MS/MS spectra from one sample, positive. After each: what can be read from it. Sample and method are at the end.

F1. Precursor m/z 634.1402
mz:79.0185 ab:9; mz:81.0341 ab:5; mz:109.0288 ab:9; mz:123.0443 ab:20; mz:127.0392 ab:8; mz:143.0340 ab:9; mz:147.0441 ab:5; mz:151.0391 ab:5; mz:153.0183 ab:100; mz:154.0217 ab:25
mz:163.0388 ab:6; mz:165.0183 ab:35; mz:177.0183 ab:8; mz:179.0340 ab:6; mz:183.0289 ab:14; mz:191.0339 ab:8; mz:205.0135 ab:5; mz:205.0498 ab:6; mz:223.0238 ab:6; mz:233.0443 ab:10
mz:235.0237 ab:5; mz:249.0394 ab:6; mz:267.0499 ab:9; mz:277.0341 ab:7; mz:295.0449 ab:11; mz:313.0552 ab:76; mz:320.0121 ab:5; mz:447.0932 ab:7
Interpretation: C28H28NO16+; most likely C28H24O16 as [M+NH4]+. No structure assigned. Energy setting: 27.5.
Peak formulas, by exact mass: 79.0185 C5H3O+ | 81.0341 C5H5O+ | 109.0288 C6H5O2+ | 123.0443 C7H7O2+ | 127.0392 C6H7O3+ | 143.0340 C6H7O4+ | 147.0441 C9H7O2+ | 151.0391 C8H7O3+ | 153.0183 C7H5O4+ | 163.0388 C9H7O3+ | 165.0183 C8H5O4+ | 177.0183 C9H5O4+ | 179.0340 C9H7O4+ | 183.0289 C8H7O5+ | 191.0339 C10H7O4+ | 205.0498 C11H9O4+ | 223.0238 C10H7O6+ | 233.0443 C12H9O5+ | 235.0237 C11H7O6+ | 249.0394 C12H9O6+ | 267.0499 C12H11O7+ | 277.0341 C13H9O7+ | 295.0449 C13H11O8+ | 313.0552 C13H13O9+ | 447.0932 C21H19O11+

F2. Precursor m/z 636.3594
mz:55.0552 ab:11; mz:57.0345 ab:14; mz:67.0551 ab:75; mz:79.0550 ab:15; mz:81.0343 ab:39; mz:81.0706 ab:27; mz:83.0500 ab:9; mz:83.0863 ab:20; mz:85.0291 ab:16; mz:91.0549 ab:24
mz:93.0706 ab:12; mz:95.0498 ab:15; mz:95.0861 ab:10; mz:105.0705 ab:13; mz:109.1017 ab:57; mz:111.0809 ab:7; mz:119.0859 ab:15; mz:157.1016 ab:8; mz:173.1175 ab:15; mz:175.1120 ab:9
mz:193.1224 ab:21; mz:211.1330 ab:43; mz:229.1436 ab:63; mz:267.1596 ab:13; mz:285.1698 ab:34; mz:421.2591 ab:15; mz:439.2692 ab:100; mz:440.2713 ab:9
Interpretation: C30H54NO13+; most likely C30H50O13 as [M+NH4]+. No structure assigned. Energy setting: 27.5.
Peak formulas, by exact mass: 55.0552 C4H7+ | 57.0345 C3H5O+ | 67.0551 C5H7+ | 79.0550 C6H7+ | 81.0343 C5H5O+ | 81.0706 C6H9+ | 83.0500 C5H7O+ | 83.0863 C6H11+ | 85.0291 C4H5O2+ | 91.0549 C7H7+ | 93.0706 C7H9+ | 95.0498 C6H7O+ | 95.0861 C7H11+ | 105.0705 C8H9+ | 109.1017 C8H13+ | 111.0809 C7H11O+ | 119.0859 C9H11+ | 157.1016 C12H13+ | 173.1175 C9H17O3+ | 175.1120 C12H15O+ | 193.1224 C12H17O2+ | 211.1330 C12H19O3+ | 229.1436 C12H21O4+ | 267.1596 C15H23O4+ | 285.1698 C15H25O5+ | 439.2692 C24H39O7+

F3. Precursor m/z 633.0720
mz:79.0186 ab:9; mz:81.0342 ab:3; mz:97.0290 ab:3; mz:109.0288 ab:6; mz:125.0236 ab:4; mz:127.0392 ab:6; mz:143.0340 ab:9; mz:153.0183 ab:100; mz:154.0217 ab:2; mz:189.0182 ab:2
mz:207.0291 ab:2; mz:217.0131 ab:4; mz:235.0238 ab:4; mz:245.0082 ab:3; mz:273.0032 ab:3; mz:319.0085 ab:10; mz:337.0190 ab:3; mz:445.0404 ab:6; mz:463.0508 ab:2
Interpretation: Composition C27H21O18+; not identified further. Energy setting: 27.5.
Peak formulas, by exact mass: 79.0186 C5H3O+ | 109.0288 C6H5O2+ | 127.0392 C6H7O3+ | 143.0340 C6H7O4+ | 153.0183 C7H5O4+ | 235.0238 C11H7O6+ | 445.0404 C20H13O12+

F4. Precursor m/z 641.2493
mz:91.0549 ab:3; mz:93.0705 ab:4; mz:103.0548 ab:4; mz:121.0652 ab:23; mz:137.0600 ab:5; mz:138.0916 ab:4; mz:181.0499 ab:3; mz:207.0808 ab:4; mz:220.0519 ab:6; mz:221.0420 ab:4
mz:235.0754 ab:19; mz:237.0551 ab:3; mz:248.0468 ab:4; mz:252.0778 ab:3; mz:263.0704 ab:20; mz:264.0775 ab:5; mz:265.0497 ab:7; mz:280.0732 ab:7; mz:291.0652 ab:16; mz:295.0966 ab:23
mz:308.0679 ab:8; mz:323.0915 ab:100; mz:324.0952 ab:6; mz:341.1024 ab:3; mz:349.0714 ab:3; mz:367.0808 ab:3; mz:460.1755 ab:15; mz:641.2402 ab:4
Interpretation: C36H37N2O9+; most likely C36H36N2O9 as [M+H]+. No structure assigned. Energy setting: 27.5.
Peak formulas, by exact mass: 121.0652 C8H9O+ | 137.0600 C8H9O2+ | 138.0916 C8H12NO+ | 207.0808 C15H11O+ | 235.0754 C16H11O2+ | 263.0704 C17H11O3+ | 265.0497 C16H9O4+ | 291.0652 C18H11O4+ | 295.0966 C18H15O4+ | 323.0915 C19H15O5+ | 460.1755 C27H26NO6+

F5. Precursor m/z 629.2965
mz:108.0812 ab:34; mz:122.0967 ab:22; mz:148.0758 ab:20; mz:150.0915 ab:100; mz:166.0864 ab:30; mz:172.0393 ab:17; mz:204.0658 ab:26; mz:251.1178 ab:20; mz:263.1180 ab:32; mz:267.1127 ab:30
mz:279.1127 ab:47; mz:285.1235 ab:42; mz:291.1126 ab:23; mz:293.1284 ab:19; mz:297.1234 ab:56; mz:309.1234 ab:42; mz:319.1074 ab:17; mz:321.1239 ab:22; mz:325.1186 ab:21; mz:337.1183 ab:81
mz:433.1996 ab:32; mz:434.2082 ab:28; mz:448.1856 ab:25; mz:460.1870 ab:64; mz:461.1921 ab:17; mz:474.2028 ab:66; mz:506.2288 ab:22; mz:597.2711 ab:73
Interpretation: C35H41N4O7+; most likely C35H40N4O7 as [M+H]+. No structure assigned. Energy setting: 27.5.
Peak formulas, by exact mass: 108.0812 C7H10N+ | 122.0967 C8H12N+ | 148.0758 C9H10NO+ | 150.0915 C9H12NO+ | 166.0864 C9H12NO2+ | 172.0393 C10H6NO2+ | 204.0658 C11H10NO3+ | 251.1178 C16H15N2O+ | 263.1180 C17H15N2O+ | 267.1127 C16H15N2O2+ | 279.1127 C17H15N2O2+ | 285.1235 C16H17N2O3+ | 291.1126 C18H15N2O2+ | 293.1284 C18H17N2O2+ | 297.1234 C17H17N2O3+ | 309.1234 C18H17N2O3+ | 319.1074 C19H15N2O3+ | 321.1239 C19H17N2O3+ | 325.1186 C18H17N2O4+ | 337.1183 C19H17N2O4+ | 433.1996 C25H27N3O4+• | 434.2082 C25H28N3O4+ | 460.1870 C26H26N3O5+ | 474.2028 C27H28N3O5+ | 506.2288 C28H32N3O6+ | 597.2711 C34H37N4O6+
Chance of each structure for C35H40N4O7 [M+H]+: C=CC1=C(C)C(Cc2[nH]c(C3c4[nH]c(Cc5[nH]c(C=O)c(C)c5CC)c(C)c4C(=O)C3C(=O)OC)c(CCC(=O)O)c2C)NC1=O (in silico), p=0.17 | something else, p=0.83

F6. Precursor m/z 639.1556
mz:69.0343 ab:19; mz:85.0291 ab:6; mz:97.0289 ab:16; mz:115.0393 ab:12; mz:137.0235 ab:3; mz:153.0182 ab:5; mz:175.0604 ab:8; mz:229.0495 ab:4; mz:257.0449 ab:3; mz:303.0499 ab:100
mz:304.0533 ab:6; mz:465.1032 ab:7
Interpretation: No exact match. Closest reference: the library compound, O=c1c(OC2OC(CO)C(O)C(O)C2OC2OCC(O)(CO)C2O)c(-c2ccc(O)c(O)c2)oc2cc(O)cc(O)c12 ([M+H]+ 597.1450), shifted by +42.0106 (+C2H2O). (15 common, 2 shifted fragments) Likely C28H30O17, observed as [M+H]+. The scaffold is a hypothesis. Energy setting: 27.5.
Peak formulas, by exact mass: 69.0343 C4H5O+ | 85.0291 C4H5O2+ | 97.0289 C5H5O2+ | 115.0393 C5H7O3+ | 137.0235 C7H5O3+ | 153.0182 C7H5O4+ | 175.0604 C7H11O5+ | 229.0495 C13H9O4+ | 257.0449 C14H9O5+ | 303.0499 C15H11O7+ | 465.1032 C21H21O12+

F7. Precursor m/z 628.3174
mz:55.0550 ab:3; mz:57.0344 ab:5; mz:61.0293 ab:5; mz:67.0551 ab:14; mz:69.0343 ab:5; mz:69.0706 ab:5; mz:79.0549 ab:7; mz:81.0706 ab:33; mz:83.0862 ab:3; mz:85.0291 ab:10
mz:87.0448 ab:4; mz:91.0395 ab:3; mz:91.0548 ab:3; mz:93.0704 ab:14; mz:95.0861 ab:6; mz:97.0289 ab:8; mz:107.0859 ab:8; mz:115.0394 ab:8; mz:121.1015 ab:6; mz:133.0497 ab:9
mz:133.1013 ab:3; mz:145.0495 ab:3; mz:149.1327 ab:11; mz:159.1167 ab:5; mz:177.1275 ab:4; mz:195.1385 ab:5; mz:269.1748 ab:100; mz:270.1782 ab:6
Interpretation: C27H50NO15+; most likely C27H46O15 as [M+NH4]+. No structure assigned. Energy setting: 27.5.
Peak formulas, by exact mass: 57.0344 C3H5O+ | 61.0293 C2H5O2+ | 67.0551 C5H7+ | 69.0343 C4H5O+ | 69.0706 C5H9+ | 79.0549 C6H7+ | 81.0706 C6H9+ | 85.0291 C4H5O2+ | 93.0704 C7H9+ | 95.0861 C7H11+ | 97.0289 C5H5O2+ | 107.0859 C8H11+ | 115.0394 C5H7O3+ | 121.1015 C9H13+ | 133.0497 C5H9O4+ | 149.1327 C11H17+ | 159.1167 C12H15+ | 177.1275 C12H17O+ | 195.1385 C12H19O2+ | 269.1748 C15H25O4+

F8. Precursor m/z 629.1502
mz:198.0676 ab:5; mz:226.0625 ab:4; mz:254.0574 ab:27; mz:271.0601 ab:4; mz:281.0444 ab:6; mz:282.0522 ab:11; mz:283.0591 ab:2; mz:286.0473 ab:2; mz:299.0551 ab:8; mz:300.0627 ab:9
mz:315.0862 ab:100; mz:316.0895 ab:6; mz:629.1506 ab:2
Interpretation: Level 3: related to the [M+H]+ ion of cirsimarin, COc1cc2oc(-c3ccc(OC4OC(CO)C(O)C(O)C4O)cc3)cc(=O)c2c(O)c1OC, with +C7H4O4 (+152.0110 Da). 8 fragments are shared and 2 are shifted. Likely C30H28O15, observed as [M+H]+. Treat the relationship as a lead only. Energy setting: 27.5.
Peak formulas, by exact mass: 254.0574 C15H10O4+• | 271.0601 C15H11O5+ | 282.0522 C16H10O5+• | 299.0551 C16H11O6+ | 315.0862 C17H15O6+ | 629.1506 C30H29O15+ (precursor)

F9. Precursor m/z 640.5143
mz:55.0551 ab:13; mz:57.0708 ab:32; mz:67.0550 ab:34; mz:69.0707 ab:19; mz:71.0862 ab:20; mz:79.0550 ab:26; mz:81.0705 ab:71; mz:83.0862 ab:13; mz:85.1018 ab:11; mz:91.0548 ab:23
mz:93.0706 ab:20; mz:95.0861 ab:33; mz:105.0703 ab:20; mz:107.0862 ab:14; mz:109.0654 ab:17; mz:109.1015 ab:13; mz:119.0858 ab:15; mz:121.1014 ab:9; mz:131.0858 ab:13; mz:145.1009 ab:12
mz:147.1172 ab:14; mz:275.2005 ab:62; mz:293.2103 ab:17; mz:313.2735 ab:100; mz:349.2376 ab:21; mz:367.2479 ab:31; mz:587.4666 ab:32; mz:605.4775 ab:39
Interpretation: C37H70NO7+; most likely C37H66O7 as [M+NH4]+. No structure assigned. Likely class: Glycerolipids. Energy setting: 27.5.
Peak formulas, by exact mass: 55.0551 C4H7+ | 57.0708 C4H9+ | 67.0550 C5H7+ | 69.0707 C5H9+ | 71.0862 C5H11+ | 79.0550 C6H7+ | 81.0705 C6H9+ | 83.0862 C6H11+ | 85.1018 C6H13+ | 91.0548 C7H7+ | 93.0706 C7H9+ | 95.0861 C7H11+ | 105.0703 C8H9+ | 107.0862 C8H11+ | 109.0654 C7H9O+ | 109.1015 C8H13+ | 119.0858 C9H11+ | 121.1014 C9H13+ | 131.0858 C10H11+ | 145.1009 C11H13+ | 147.1172 C11H15+ | 275.2005 C18H27O2+ | 313.2735 C19H37O3+ | 349.2376 C21H33O4+ | 367.2479 C21H35O5+ | 587.4666 C37H63O5+ | 605.4775 C37H65O6+

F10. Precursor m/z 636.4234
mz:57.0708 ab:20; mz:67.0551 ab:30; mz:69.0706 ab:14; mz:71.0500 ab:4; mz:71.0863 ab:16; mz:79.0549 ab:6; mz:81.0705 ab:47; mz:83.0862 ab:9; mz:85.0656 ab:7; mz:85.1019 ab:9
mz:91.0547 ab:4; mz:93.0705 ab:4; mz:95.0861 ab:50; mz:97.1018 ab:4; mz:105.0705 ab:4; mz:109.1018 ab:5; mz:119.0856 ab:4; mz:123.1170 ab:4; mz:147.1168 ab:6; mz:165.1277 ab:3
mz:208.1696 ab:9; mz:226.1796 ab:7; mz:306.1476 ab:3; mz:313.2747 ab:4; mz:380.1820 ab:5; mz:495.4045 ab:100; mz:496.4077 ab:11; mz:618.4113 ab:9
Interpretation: Composition C32H63NO9P+; not identified further. Likely class: Glycerophospholipids. Energy setting: 27.5.
Peak formulas, by exact mass: 57.0708 C4H9+ | 67.0551 C5H7+ | 69.0706 C5H9+ | 71.0863 C5H11+ | 79.0549 C6H7+ | 81.0705 C6H9+ | 83.0862 C6H11+ | 85.0656 C5H9O+ | 85.1019 C6H13+ | 95.0861 C7H11+ | 109.1018 C8H13+ | 147.1168 C11H15+ | 208.1696 C13H22NO+ | 226.1796 C13H24NO2+ | 495.4045 C30H55O5+

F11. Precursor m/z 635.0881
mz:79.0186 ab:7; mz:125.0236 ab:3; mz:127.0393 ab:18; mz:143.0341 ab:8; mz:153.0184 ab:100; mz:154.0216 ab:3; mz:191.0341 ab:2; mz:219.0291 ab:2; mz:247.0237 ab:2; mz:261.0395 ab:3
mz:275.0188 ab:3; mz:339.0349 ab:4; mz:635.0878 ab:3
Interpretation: Composition C27H23O18+; not identified further. Energy setting: 27.5.
Peak formulas, by exact mass: 79.0186 C5H3O+ | 127.0393 C6H7O3+ | 143.0341 C6H7O4+ | 153.0184 C7H5O4+ | 635.0878 C27H23O18+ (precursor)

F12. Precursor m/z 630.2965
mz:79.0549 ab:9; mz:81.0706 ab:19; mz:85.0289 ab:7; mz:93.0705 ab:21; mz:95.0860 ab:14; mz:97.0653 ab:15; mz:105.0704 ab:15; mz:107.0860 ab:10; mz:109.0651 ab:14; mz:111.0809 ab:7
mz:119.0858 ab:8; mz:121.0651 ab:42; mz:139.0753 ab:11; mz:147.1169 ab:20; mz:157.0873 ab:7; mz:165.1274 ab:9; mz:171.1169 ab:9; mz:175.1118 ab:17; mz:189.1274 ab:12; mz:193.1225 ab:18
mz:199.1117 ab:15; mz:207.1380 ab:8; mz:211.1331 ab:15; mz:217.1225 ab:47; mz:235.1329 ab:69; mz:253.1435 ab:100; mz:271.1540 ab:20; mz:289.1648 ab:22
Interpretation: C26H48NO16+; most likely C26H44O16 as [M+NH4]+. No structure assigned. Energy setting: 27.5.
Peak formulas, by exact mass: 79.0549 C6H7+ | 81.0706 C6H9+ | 85.0289 C4H5O2+ | 93.0705 C7H9+ | 95.0860 C7H11+ | 97.0653 C6H9O+ | 105.0704 C8H9+ | 107.0860 C8H11+ | 109.0651 C7H9O+ | 111.0809 C7H11O+ | 119.0858 C9H11+ | 121.0651 C8H9O+ | 139.0753 C8H11O2+ | 147.1169 C11H15+ | 165.1274 C11H17O+ | 171.1169 C13H15+ | 175.1118 C12H15O+ | 189.1274 C13H17O+ | 193.1225 C12H17O2+ | 199.1117 C14H15O+ | 207.1380 C13H19O2+ | 211.1331 C12H19O3+ | 217.1225 C14H17O2+ | 235.1329 C14H19O3+ | 253.1435 C14H21O4+ | 271.1540 C14H23O5+ | 289.1648 C14H25O6+
Chance of each structure for C26H44O16 [M+NH4]+: CC(CC=CCC(C)C(CC(=O)O)OC1OC(CO)C(O)C(O)C1O)C(CC(=O)O)OC1OC(CO)C(O)C(O)C1O, p=0.17 | something else, p=0.83

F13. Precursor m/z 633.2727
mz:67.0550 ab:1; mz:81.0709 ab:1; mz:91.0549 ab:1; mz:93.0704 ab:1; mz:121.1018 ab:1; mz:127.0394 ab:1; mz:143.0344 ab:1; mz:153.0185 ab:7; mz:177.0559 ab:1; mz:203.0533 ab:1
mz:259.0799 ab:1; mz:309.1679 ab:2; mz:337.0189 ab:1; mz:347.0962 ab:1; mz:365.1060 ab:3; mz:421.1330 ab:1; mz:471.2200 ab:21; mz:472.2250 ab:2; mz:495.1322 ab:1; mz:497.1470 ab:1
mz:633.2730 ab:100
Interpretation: C27H46NaO15+; most likely C27H46O15 as [M+Na]+. No structure assigned. Energy setting: 27.5.
Peak formulas, by exact mass: 127.0394 C6H7O3+ | 153.0185 C7H5O4+ | 203.0533 C6H12NaO6+ | 259.0799 C9H16NaO7+ | 309.1679 C15H26NaO5+ | 347.0962 C12H20NaO10+ | 365.1060 C12H22NaO11+ | 421.1330 C15H26NaO12+ | 471.2200 C21H36NaO10+ | 495.1322 C17H28NaO15+ | 633.2730 C27H46NaO15+ (precursor)

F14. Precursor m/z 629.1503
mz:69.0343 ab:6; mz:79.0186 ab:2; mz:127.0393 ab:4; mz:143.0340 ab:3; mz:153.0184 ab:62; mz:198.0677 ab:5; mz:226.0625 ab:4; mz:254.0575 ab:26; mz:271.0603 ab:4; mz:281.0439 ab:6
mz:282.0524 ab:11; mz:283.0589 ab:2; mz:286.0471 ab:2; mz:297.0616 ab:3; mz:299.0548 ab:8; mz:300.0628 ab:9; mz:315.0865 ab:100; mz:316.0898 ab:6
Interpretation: Composition C30H29O15+; not identified further. Energy setting: 27.5.
Peak formulas, by exact mass: 69.0343 C4H5O+ | 153.0184 C7H5O4+ | 254.0575 C15H10O4+• | 271.0603 C15H11O5+ | 281.0439 C16H9O5+ | 282.0524 C16H10O5+• | 299.0548 C16H11O6+ | 315.0865 C17H15O6+

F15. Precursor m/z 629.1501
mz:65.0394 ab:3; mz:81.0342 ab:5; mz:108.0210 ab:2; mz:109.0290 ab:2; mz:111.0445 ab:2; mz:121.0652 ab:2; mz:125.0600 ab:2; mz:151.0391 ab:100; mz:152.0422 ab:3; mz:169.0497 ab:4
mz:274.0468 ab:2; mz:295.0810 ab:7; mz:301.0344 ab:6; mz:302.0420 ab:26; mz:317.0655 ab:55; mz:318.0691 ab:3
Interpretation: Composition C30H29O15+; not identified further. Energy setting: 27.5.
Peak formulas, by exact mass: 81.0342 C5H5O+ | 151.0391 C8H7O3+ | 169.0497 C8H9O4+ | 295.0810 C14H15O7+ | 301.0344 C15H9O7+ | 302.0420 C15H10O7+• | 317.0655 C16H13O7+

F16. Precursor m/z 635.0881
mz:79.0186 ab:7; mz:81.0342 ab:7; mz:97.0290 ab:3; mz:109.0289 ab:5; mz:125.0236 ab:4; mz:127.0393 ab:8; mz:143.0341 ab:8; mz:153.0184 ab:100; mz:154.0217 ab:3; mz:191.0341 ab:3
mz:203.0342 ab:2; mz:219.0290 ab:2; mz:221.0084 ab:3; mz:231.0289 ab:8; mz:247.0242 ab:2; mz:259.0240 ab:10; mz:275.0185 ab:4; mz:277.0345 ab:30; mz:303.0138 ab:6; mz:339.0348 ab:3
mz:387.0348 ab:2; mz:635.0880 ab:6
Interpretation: Composition C27H23O18+; not identified further. Likely class: Tannins. Energy setting: 27.5.
Peak formulas, by exact mass: 79.0186 C5H3O+ | 81.0342 C5H5O+ | 109.0289 C6H5O2+ | 127.0393 C6H7O3+ | 143.0341 C6H7O4+ | 153.0184 C7H5O4+ | 231.0289 C12H7O5+ | 259.0240 C13H7O6+ | 275.0185 C13H7O7+ | 277.0345 C13H9O7+ | 635.0880 C27H23O18+ (precursor)

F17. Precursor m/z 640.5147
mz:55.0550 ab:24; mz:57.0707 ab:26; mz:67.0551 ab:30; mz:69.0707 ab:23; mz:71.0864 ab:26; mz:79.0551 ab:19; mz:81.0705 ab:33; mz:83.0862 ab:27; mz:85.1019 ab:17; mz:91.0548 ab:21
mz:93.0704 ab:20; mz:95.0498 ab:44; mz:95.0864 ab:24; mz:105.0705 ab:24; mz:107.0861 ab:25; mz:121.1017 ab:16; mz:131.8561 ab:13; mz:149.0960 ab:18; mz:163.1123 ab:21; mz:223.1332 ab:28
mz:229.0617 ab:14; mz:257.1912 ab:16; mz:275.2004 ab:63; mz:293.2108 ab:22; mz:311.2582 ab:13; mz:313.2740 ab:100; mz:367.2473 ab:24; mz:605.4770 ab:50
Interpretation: C37H70NO7+; most likely C37H66O7 as [M+NH4]+. No structure assigned. Energy setting: 27.5.
Peak formulas, by exact mass: 55.0550 C4H7+ | 57.0707 C4H9+ | 67.0551 C5H7+ | 69.0707 C5H9+ | 71.0864 C5H11+ | 79.0551 C6H7+ | 81.0705 C6H9+ | 83.0862 C6H11+ | 85.1019 C6H13+ | 91.0548 C7H7+ | 93.0704 C7H9+ | 95.0498 C6H7O+ | 95.0864 C7H11+ | 105.0705 C8H9+ | 107.0861 C8H11+ | 121.1017 C9H13+ | 149.0960 C10H13O+ | 163.1123 C11H15O+ | 223.1332 C13H19O3+ | 257.1912 C18H25O+ | 275.2004 C18H27O2+ | 293.2108 C18H29O3+ | 311.2582 C19H35O3+ | 313.2740 C19H37O3+ | 367.2473 C21H35O5+ | 605.4770 C37H65O6+

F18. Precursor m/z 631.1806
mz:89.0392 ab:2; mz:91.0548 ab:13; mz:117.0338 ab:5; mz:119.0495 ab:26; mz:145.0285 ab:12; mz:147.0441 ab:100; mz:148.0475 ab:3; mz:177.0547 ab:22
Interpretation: Composition C34H31O12+; not identified further. Energy setting: 27.5.
Peak formulas, by exact mass: 91.0548 C7H7+ | 117.0338 C8H5O+ | 119.0495 C8H7O+ | 145.0285 C9H5O2+ | 147.0441 C9H7O2+ | 177.0547 C10H9O3+

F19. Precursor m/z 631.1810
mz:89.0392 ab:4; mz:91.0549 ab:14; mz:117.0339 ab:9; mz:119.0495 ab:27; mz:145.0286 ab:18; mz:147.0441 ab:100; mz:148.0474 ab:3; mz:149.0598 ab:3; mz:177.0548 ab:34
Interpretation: Composition C34H31O12+; not identified further. Energy setting: 27.5.
Peak formulas, by exact mass: 91.0549 C7H7+ | 117.0339 C8H5O+ | 119.0495 C8H7O+ | 145.0286 C9H5O2+ | 147.0441 C9H7O2+ | 177.0548 C10H9O3+

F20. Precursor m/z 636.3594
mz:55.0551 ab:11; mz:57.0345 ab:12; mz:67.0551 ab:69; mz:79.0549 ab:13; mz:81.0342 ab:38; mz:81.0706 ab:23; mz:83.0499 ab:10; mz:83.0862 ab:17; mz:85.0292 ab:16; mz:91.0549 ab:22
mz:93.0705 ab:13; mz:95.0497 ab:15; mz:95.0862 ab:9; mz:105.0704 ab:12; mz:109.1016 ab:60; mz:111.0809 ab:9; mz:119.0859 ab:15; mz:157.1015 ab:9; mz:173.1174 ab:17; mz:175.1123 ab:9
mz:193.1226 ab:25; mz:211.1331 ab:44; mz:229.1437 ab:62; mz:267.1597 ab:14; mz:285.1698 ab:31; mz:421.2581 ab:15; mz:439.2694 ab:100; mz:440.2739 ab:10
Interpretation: C30H54NO13+; most likely C30H50O13 as [M+NH4]+. No structure assigned. Energy setting: 27.5.
Peak formulas, by exact mass: 55.0551 C4H7+ | 57.0345 C3H5O+ | 67.0551 C5H7+ | 79.0549 C6H7+ | 81.0342 C5H5O+ | 81.0706 C6H9+ | 83.0499 C5H7O+ | 83.0862 C6H11+ | 85.0292 C4H5O2+ | 91.0549 C7H7+ | 93.0705 C7H9+ | 95.0497 C6H7O+ | 95.0862 C7H11+ | 105.0704 C8H9+ | 109.1016 C8H13+ | 111.0809 C7H11O+ | 119.0859 C9H11+ | 157.1015 C12H13+ | 173.1174 C9H17O3+ | 175.1123 C12H15O+ | 193.1226 C12H17O2+ | 211.1331 C12H19O3+ | 229.1437 C12H21O4+ | 267.1597 C15H23O4+ | 285.1698 C15H25O5+ | 439.2694 C24H39O7+

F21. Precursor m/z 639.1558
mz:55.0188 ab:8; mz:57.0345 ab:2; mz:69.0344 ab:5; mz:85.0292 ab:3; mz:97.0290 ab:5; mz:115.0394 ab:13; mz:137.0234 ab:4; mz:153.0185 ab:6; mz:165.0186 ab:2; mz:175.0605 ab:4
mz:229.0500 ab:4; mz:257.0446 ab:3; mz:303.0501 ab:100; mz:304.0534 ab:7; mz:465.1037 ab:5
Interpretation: C28H31O17+; most likely C28H30O17 as [M+H]+. No structure assigned. Energy setting: 27.5.
Peak formulas, by exact mass: 55.0188 C3H3O+ | 69.0344 C4H5O+ | 97.0290 C5H5O2+ | 115.0394 C5H7O3+ | 137.0234 C7H5O3+ | 153.0185 C7H5O4+ | 229.0500 C13H9O4+ | 303.0501 C15H11O7+ | 465.1037 C21H21O12+

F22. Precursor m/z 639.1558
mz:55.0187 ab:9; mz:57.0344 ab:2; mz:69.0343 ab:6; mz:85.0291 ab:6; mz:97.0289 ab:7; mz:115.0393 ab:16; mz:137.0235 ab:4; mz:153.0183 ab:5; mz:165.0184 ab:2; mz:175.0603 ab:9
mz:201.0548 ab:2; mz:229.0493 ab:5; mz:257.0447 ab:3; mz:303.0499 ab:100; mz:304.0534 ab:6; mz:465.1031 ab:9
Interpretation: Level 3: related to the [M+H]+ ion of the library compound, O=c1c(OC2OC(CO)C(O)C(O)C2OC2OCC(O)(CO)C2O)c(-c2ccc(O)c(O)c2)oc2cc(O)cc(O)c12, with +C2H2O (+42.0106 Da). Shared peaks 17, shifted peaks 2. Formula C28H30O17, [M+H]+. The link is tentative. Energy setting: 27.5.
Peak formulas, by exact mass: 55.0187 C3H3O+ | 57.0344 C3H5O+ | 69.0343 C4H5O+ | 85.0291 C4H5O2+ | 97.0289 C5H5O2+ | 115.0393 C5H7O3+ | 137.0235 C7H5O3+ | 153.0183 C7H5O4+ | 165.0184 C8H5O4+ | 175.0603 C7H11O5+ | 201.0548 C12H9O3+ | 229.0493 C13H9O4+ | 257.0447 C14H9O5+ | 303.0499 C15H11O7+ | 465.1031 C21H21O12+

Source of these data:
Species named by the depositors: Persicaria chinensis
Instrument: Q Exactive
Project: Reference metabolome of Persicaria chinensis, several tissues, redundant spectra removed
